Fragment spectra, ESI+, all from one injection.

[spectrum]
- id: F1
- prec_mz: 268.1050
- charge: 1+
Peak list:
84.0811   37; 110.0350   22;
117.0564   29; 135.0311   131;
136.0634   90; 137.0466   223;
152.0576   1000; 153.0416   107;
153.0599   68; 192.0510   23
Ion C10H14N5O4+, likely [M+H]+ of C10H13N5O4; structure open. Likely class: Purine nucleosides. (p = 0.96). tR 46 s.
Assigned peaks: m/z 135.0311 C5H3N4O+; m/z 137.0466 C5H5N4O+; m/z 152.0576 C5H6N5O+; m/z 153.0416 C5H5N4O2+
Possible structures for C10H13N5O4 [M+H]+ (probability): 2'-Deoxyguanosine, N=c1nc(O)c2ncn(C3CC(O)C(CO)O3)c2[nH]1 14%; none of these 86%

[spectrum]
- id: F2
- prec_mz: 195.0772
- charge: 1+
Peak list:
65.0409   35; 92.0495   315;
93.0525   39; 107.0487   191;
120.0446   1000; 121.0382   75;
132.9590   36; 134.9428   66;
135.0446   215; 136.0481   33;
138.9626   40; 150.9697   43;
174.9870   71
Ion C9H11N2O3+, likely [M+H]+ of C9H10N2O3; structure open. (p = 0.94). tR 83 s.
Assigned peaks: m/z 92.0495 C6H6N+; m/z 107.0487 C7H7O+ (C2H4N2O2 lost); m/z 120.0446 C7H6NO+ (C2H5NO2 lost); m/z 135.0446 C8H7O2+ (CH4N2O lost)
Possible structures for C9H10N2O3 [M+H]+ (probability): 4-Aminohippuric acid, Nc1ccc(C(=O)NCC(=O)O)cc1 30%; 2-Aminohippuric acid, Nc1ccccc1C(=O)NCC(=O)O 5%; none of these 65%

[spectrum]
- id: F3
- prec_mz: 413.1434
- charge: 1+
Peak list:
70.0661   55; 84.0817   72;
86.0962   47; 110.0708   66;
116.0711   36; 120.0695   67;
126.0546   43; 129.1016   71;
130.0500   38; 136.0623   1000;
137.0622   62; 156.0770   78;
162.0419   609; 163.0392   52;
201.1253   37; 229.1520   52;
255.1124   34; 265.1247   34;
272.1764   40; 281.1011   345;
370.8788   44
C15H20N6O8, [M+H]+: N6-Threonylcarbamoyladenosine or an isomer (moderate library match). CC(O)C(NC(=O)Nc1ncnc2c1ncn2C1OC(CO)C(O)C1O)C(=O)O. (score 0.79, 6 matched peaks). tR 175 s.
Assigned peaks: m/z 136.0623 C5H6N5+; m/z 162.0419 C6H4N5O+; m/z 163.0392 C9H7O3+; m/z 281.1011 C10H13N6O4+

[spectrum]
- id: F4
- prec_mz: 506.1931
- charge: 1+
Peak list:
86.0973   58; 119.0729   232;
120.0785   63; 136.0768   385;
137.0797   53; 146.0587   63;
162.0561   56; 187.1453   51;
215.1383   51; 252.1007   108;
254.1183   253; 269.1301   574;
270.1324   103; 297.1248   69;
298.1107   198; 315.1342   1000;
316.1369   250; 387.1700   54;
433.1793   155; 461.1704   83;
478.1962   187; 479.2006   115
Ion C27H28N3O7+, likely [M+H]+ of C27H27N3O7; structure open. Likely class: Carboxylic acids and derivatives. (p = 0.98). tR 192 s.
Assigned peaks: m/z 86.0973 C5H12N+; m/z 119.0729 C8H9N+•; m/z 136.0768 C8H10NO+; m/z 162.0561 C9H8NO2+; m/z 187.1453 C9H19N2O2+; m/z 215.1383 C10H19N2O3+; m/z 252.1007 C13H16O5+•; m/z 254.1183 C16H16NO2+; m/z 269.1301 C16H17N2O2+; m/z 297.1248 C17H17N2O3+; m/z 298.1107 C20H14N2O+•; m/z 315.1342 C17H19N2O4+; m/z 387.1700 C24H23N2O3+; m/z 433.1793 C25H25N2O5+ (C2H3NO2 lost); m/z 461.1704 C26H25N2O6+ (CH3NO lost); m/z 478.1962 C26H28N3O6+ (CO lost)
Possible structures for C27H27N3O7 [M+H]+ (probability): NC1Cc2ccc(O)c(c2)Oc2ccc(cc2)CC(C(=O)O)NC(=O)C(Cc2ccc(O)cc2)NC1=O (in silico) 14%; NC1Cc2ccc(cc2)Oc2cc(ccc2O)CC(C(=O)O)N=C(O)C(Cc2ccc(O)cc2)N=C1O (in silico) 3%; none of these 83%

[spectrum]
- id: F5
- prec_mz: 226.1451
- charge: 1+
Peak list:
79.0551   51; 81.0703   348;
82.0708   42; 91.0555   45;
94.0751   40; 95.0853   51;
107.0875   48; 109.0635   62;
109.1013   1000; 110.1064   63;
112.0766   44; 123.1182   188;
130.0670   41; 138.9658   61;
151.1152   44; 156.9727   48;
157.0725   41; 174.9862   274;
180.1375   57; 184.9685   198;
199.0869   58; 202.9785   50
The ion is C12H20NO3+. (p = 0.99). tR 197 s.
Assigned peaks: m/z 79.0551 C6H7+; m/z 81.0703 C6H9+; m/z 91.0555 C7H7+; m/z 95.0853 C7H11+; m/z 109.1013 C8H13+; m/z 112.0766 C6H10NO+; m/z 123.1182 C9H15+

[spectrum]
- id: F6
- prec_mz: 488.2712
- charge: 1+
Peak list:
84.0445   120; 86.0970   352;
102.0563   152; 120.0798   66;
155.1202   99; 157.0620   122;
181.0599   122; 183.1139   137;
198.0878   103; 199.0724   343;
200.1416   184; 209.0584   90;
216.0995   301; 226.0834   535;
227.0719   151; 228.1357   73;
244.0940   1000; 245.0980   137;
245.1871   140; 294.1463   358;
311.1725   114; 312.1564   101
Ion C21H38N5O8+, likely [M+H]+ of C21H37N5O8; structure open. Likely class: Polypeptides. (p = 0.98). tR 203 s.
Assigned peaks: m/z 84.0445 C4H6NO+; m/z 86.0970 C5H12N+; m/z 102.0563 C4H8NO2+; m/z 157.0620 C6H9N2O3+; m/z 183.1139 C9H15N2O2+; m/z 198.0878 C8H12N3O3+; m/z 199.0724 C8H11N2O4+; m/z 216.0995 C8H14N3O4+; m/z 226.0834 C9H12N3O4+; m/z 227.0719 C14H11O3+; m/z 228.1357 C10H18N3O3+; m/z 244.0940 C9H14N3O5+; m/z 245.1871 C12H25N2O3+; m/z 294.1463 C14H20N3O4+; m/z 312.1564 C14H22N3O5+
Possible structures for C21H37N5O8 [M+H]+ (probability): CC(C)CC(NC(=O)C(CC(C)C)NC(=O)C(CC(N)=O)NC(=O)C(N)CCC(=O)O)C(=O)O (in silico) 6%; CCC(C)C(NC(=O)C(CC(N)=O)NC(=O)C(N)CCC(=O)O)C(=O)NC(CC(C)C)C(=O)O (in silico) 5%; CCC(C)C(NC(=O)C(CC(C)C)NC(=O)C(CC(N)=O)NC(=O)C(N)CCC(=O)O)C(=O)O (in silico) 3%; none of these 86%

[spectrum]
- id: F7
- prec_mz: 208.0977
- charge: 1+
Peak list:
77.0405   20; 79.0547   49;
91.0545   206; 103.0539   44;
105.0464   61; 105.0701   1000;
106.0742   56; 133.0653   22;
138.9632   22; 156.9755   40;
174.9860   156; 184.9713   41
The ion is C11H14NO3+. (p = 1.00). tR 215 s.
Assigned peaks: m/z 79.0547 C6H7+; m/z 91.0545 C7H7+; m/z 103.0539 C8H7+; m/z 105.0701 C8H9+

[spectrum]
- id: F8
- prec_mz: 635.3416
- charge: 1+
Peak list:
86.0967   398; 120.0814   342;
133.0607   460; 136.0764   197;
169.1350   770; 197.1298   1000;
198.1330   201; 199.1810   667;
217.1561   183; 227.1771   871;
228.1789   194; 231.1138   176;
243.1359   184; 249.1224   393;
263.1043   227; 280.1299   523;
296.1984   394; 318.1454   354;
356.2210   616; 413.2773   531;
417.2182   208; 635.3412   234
Ion C30H47N6O9+, likely [M+H]+ of C30H46N6O9; structure open. (p = 0.92). tR 223 s.
Assigned peaks: m/z 86.0967 C5H12N+; m/z 120.0814 C8H10N+; m/z 133.0607 C4H9N2O3+; m/z 136.0764 C8H10NO+; m/z 169.1350 C9H17N2O+; m/z 197.1298 C10H17N2O2+; m/z 199.1810 C11H23N2O+; m/z 217.1561 C10H21N2O3+; m/z 227.1771 C12H23N2O2+; m/z 231.1138 C13H15N2O2+; m/z 280.1299 C13H18N3O4+; m/z 296.1984 C15H26N3O3+; m/z 318.1454 C16H20N3O4+; m/z 417.2182 C23H31NO6+•; m/z 635.3412 precursor

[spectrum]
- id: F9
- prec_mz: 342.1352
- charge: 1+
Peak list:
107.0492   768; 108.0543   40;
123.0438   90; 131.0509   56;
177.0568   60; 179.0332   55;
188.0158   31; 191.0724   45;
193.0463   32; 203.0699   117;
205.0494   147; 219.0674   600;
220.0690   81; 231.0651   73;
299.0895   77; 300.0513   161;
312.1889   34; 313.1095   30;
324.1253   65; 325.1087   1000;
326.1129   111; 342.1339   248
The ion is C19H20NO5+. (p = 0.93). tR 227 s.
Assigned peaks: m/z 107.0492 C7H7O+; m/z 123.0438 C7H7O2+; m/z 203.0699 C12H11O3+; m/z 205.0494 C11H9O4+; m/z 219.0674 C12H11O4+; m/z 231.0651 C13H11O4+; m/z 324.1253 C19H18NO4+ (H2O lost); m/z 325.1087 C19H17O5+ (NH3 lost); m/z 342.1339 precursor

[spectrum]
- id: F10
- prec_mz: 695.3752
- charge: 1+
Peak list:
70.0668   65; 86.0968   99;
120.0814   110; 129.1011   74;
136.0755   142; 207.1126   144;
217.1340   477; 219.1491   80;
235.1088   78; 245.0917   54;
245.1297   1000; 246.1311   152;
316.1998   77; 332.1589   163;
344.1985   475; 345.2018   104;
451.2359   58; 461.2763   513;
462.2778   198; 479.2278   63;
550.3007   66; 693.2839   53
Ion C36H51N6O8+, likely [M+H]+ of C36H50N6O8; structure open. (p = 0.95). tR 250 s.
Assigned peaks: m/z 86.0968 C5H12N+; m/z 120.0814 C8H10N+; m/z 136.0755 C8H10NO+; m/z 207.1126 C11H15N2O2+; m/z 217.1340 C13H17N2O+; m/z 219.1491 C13H19N2O+; m/z 235.1088 C12H15N2O3+; m/z 245.1297 C14H17N2O2+; m/z 316.1998 C13H26N5O4+; m/z 344.1985 C19H26N3O3+
Possible structures for C36H50N6O8 [M+H]+ (probability): CC(NC(=O)C(N)Cc1ccc(O)cc1)C(=O)N1CCCC1C(=O)NC(Cc1ccccc1)C(=O)NC(C(=O)NC(C(=O)O)C(C)C)C(C)C (in silico) 22%; none of these 78%

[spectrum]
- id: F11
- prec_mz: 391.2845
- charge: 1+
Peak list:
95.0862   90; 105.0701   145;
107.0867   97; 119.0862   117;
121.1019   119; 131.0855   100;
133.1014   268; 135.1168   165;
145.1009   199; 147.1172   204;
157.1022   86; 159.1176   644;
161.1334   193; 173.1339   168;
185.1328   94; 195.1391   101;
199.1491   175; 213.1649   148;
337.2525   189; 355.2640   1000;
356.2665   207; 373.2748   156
[M+H-H2O]+ of C24H40O5: cholic acid, CC(CCC(=O)O)C1CCC2C3C(O)CC4CC(O)CCC4(C)C3CC(O)C12C, or an isomer much like it. (p = 0.95). tR 315 s.
Assigned peaks: m/z 95.0862 C7H11+; m/z 105.0701 C8H9+; m/z 107.0867 C8H11+; m/z 119.0862 C9H11+; m/z 121.1019 C9H13+; m/z 131.0855 C10H11+; m/z 133.1014 C10H13+; m/z 135.1168 C10H15+; m/z 145.1009 C11H13+; m/z 147.1172 C11H15+; m/z 157.1022 C12H13+; m/z 159.1176 C12H15+; m/z 161.1334 C12H17+; m/z 173.1339 C13H17+; m/z 185.1328 C14H17+; m/z 195.1391 C12H19O2+; m/z 199.1491 C15H19+; m/z 213.1649 C16H21+; m/z 337.2525 C24H33O+ (3 H2O lost); m/z 355.2640 C24H35O2+ (2 H2O lost); m/z 373.2748 C24H37O3+ (H2O lost)
Possible structures (probability): 3alpha,12alpha-Dihydroxy-5beta-chol-8-en-24-oic Acid, CC(CCC(=O)O)C1CCC2C3=C(CC(O)C21C)C1(C)CCC(O)CC1CC3 as [M+H]+ 16%; cholic acid, CC(CCC(=O)O)C1CCC2C3C(O)CC4CC(O)CCC4(C)C3CC(O)C12C as [M+H-H2O]+ 10%; avicholic acid, CC(CCC(=O)O)C1C(O)CC2C3C(O)CC4CC(O)CCC4(C)C3CCC21C as [M+H-H2O]+ 3%; none of these 71%

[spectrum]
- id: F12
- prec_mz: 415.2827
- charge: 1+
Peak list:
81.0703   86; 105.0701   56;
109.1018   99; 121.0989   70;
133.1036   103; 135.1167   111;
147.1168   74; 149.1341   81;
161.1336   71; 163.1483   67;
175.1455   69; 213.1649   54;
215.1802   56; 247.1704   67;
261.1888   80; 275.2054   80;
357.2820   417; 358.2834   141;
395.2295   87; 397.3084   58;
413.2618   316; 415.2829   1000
[M+Na]+ of C24H40O4: Deoxycholic acid, CC(CCC(=O)O)C1CCC2C3CCC4CC(O)CCC4(C)C3CC(O)C12C, or an isomer much like it. (p = 0.93). tR 380 s.
Assigned peaks: m/z 81.0703 C6H9+; m/z 105.0701 C8H9+; m/z 109.1018 C8H13+; m/z 135.1167 C10H15+; m/z 147.1168 C11H15+; m/z 149.1341 C11H17+; m/z 161.1336 C12H17+; m/z 163.1483 C12H19+; m/z 213.1649 C16H21+; m/z 215.1802 C16H23+; m/z 247.1704 C16H23O2+; m/z 357.2820 C24H37O2+ (H3NaO2 lost); m/z 415.2829 precursor
Possible structures for C24H40O4 [M+Na]+ (probability): Deoxycholic acid, CC(CCC(=O)O)C1CCC2C3CCC4CC(O)CCC4(C)C3CC(O)C12C 45%; CC(CCC(=O)O)C1CCC2C3CCC4CC(O)CCC4(C)C3C(O)CC12C 6%; ChenoDeoxyCholic acid, CC(CCC(=O)O)C1CCC2C3C(O)CC4CC(O)CCC4(C)C3CCC12C 5%; CC(CCC(=O)O)C1CC(O)C2C3CCC4CC(O)CCC4(C)C3CCC12C 3%; Avideoxycholic acid, CC(CCC(=O)O)C1C(O)CC2C3CCC4CC(O)CCC4(C)C3CCC21C 3%; none of these 38%

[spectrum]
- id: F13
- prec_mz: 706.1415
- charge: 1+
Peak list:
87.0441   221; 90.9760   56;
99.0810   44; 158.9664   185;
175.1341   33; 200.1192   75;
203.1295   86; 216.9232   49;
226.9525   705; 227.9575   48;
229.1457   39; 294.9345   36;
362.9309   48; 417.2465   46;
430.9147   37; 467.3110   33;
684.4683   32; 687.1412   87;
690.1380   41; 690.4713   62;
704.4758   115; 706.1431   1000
Level 4: C32H37BrF3NO6 | [M+K]+. tR 725 s.
Assigned peaks: m/z 87.0441 C4H7O2+; m/z 90.9760 CH2F2K+; m/z 99.0810 C6H11O+; m/z 158.9664 C4H2F2KO2+; m/z 175.1341 C9H19O3+; m/z 200.1192 C14H16O+•; m/z 203.1295 C10H19O4+; m/z 229.1457 C12H21O4+; m/z 687.1412 C32H37BrF2KNO6+•; m/z 706.1431 precursor

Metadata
Species: Mus musculus
Mass spectrometer: maXis
Study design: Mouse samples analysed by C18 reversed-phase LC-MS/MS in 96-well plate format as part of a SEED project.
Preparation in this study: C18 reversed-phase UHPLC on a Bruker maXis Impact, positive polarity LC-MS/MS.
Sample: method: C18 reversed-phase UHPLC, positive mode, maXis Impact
Project: SEED - select analysis files
MassIVE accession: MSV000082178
